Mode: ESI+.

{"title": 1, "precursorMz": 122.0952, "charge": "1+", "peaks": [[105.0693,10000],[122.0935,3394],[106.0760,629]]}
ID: The ion is C8H12N+. Class: Benzene and substituted derivatives. tR 1.5 min.
Peak formulas, by exact mass: 105.0693 C8H9+ (loss of NH3)

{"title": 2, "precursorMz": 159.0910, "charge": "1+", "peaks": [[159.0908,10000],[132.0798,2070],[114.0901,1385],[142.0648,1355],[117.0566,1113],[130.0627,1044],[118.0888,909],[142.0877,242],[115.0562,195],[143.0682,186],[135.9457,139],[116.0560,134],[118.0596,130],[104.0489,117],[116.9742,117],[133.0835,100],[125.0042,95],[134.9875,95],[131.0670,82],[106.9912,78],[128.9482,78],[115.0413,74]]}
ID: The ion is C10H11N2+. tR 2.2 min.
Peak formulas, by exact mass: 104.0489 C7H6N+ (loss of C3H5N); 117.0566 C8H7N+•; 132.0798 C9H10N+ (loss of HCN); 142.0648 C10H8N+ (loss of NH3); 159.0908 C10H11N2+ (precursor)

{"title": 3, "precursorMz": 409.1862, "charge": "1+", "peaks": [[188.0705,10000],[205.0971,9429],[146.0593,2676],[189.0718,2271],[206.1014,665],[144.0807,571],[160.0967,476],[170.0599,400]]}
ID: The ion is C22H25N4O4+. tR 2.2 min.
Peak formulas, by exact mass: 144.0807 C10H10N+; 146.0593 C9H8NO+; 160.0967 C7H14NO3+; 170.0599 C11H8NO+; 188.0705 C11H10NO2+; 205.0971 C11H13N2O2+

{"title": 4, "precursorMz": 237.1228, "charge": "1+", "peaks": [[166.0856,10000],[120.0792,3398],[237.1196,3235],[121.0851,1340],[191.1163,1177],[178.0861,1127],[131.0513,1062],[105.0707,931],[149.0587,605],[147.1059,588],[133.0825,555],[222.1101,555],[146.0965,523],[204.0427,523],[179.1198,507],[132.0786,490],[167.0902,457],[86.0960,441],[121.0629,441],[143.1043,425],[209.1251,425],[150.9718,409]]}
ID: Likely formula C12H16N2O3 ([M+H]+, ion C12H17N2O3+). Class: Carboxylic acids and derivatives. tR 2.2 min.
Structure candidates for C12H16N2O3 [M+H]+, most likely first: Ala-phe, CC(N)C(=O)NC(Cc1ccccc1)C(=O)O, p=0.44; beta-Ala-Phe, NCCC(=O)NC(Cc1ccccc1)C(=O)O, p=0.22; not listed, p=0.34
Peak formulas, by exact mass: 86.0960 C5H12N+; 120.0792 C8H10N+; 146.0965 C10H12N+ (loss of C2H5NO3); 149.0587 C9H9O2+ (loss of C3H8N2O); 166.0856 C9H12NO2+ (loss of C3H5NO); 178.0861 C10H12NO2+ (loss of C2H5NO); 191.1163 C11H15N2O+ (loss of CH2O2); 237.1196 C12H17N2O3+ (precursor)

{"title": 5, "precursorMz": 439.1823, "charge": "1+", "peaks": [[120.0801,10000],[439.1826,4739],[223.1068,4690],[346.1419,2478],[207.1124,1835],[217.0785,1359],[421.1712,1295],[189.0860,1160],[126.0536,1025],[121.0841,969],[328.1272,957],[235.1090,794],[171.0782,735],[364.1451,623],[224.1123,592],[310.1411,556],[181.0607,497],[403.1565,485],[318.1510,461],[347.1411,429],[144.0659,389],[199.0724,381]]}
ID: Likely formula C19H26N4O8 ([M+H]+, ion C19H27N4O8+). Class: Polypeptides. tR 2.4 min.
Structure candidates for C19H26N4O8 [M+H]+, most likely first: NC(CCC(=O)O)C(=O)NC(CO)C(=O)NC(Cc1ccccc1)C(=O)NCC(=O)O (in silico), p=0.22; not listed, p=0.78
Peak formulas, by exact mass: 120.0801 C8H10N+; 126.0536 C6H8NO2+; 181.0607 C8H9N2O3+; 189.0860 C7H13N2O4+; 207.1124 C11H15N2O2+; 223.1068 C11H15N2O3+; 328.1272 C17H18N3O4+; 347.1411 C14H23N2O8+ (loss of C5H4N2); 403.1565 C19H23N4O6+ (loss of 2 H2O); 421.1712 C19H25N4O7+ (loss of H2O); 439.1826 C19H27N4O8+ (precursor)

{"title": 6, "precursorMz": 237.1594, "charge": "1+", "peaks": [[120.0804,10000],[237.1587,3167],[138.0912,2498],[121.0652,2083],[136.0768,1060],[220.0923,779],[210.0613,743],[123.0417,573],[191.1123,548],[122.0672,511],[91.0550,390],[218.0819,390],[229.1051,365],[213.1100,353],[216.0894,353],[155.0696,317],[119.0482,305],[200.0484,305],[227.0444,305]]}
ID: The ion is C13H21N2O2+. tR 2.5 min.
Peak formulas, by exact mass: 120.0804 C8H10N+; 138.0912 C8H12NO+ (loss of C5H9NO); 237.1587 C13H21N2O2+ (precursor)

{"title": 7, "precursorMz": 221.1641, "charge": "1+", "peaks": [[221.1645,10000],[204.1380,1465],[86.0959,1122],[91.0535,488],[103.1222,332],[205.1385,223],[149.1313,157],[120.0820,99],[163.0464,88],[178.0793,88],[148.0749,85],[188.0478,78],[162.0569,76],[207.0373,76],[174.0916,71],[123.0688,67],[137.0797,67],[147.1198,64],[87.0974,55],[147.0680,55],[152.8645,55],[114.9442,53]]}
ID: Likely formula C13H20N2O ([M+H]+, ion C13H21N2O+). Class: Benzene and substituted derivatives. tR 2.5 min.
Structure candidates for C13H20N2O [M+H]+, most likely first: N-(5-aminopentyl)-2-phenylacetamide, NCCCCCNC(=O)Cc1ccccc1 (in silico), p=0.23; not listed, p=0.77
Peak formulas, by exact mass: 86.0959 C5H12N+; 91.0535 C7H7+; 103.1222 C5H15N2+; 148.0749 C9H10NO+ (loss of C4H11N); 149.1313 C11H17+ (loss of C2H4N2O); 204.1380 C13H18NO+ (loss of NH3); 221.1645 C13H21N2O+ (precursor)

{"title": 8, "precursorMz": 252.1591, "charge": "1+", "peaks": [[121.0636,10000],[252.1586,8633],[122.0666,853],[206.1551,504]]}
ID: The ion is C14H22NO3+. Class: Carboxylic acids and derivatives. tR 2.5 min.
Peak formulas, by exact mass: 121.0636 C8H9O+; 252.1586 C14H22NO3+ (precursor)

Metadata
Species: Homo sapiens
Instrument: maXis impact HD
Preparation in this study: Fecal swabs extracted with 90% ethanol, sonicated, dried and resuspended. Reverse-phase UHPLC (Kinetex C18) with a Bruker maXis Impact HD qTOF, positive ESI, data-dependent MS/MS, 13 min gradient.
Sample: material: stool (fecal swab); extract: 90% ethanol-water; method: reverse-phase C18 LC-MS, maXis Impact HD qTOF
Data set: American Gut Phase 1 - Metabolomics
Keywords: human, stool, fecal, metabolome
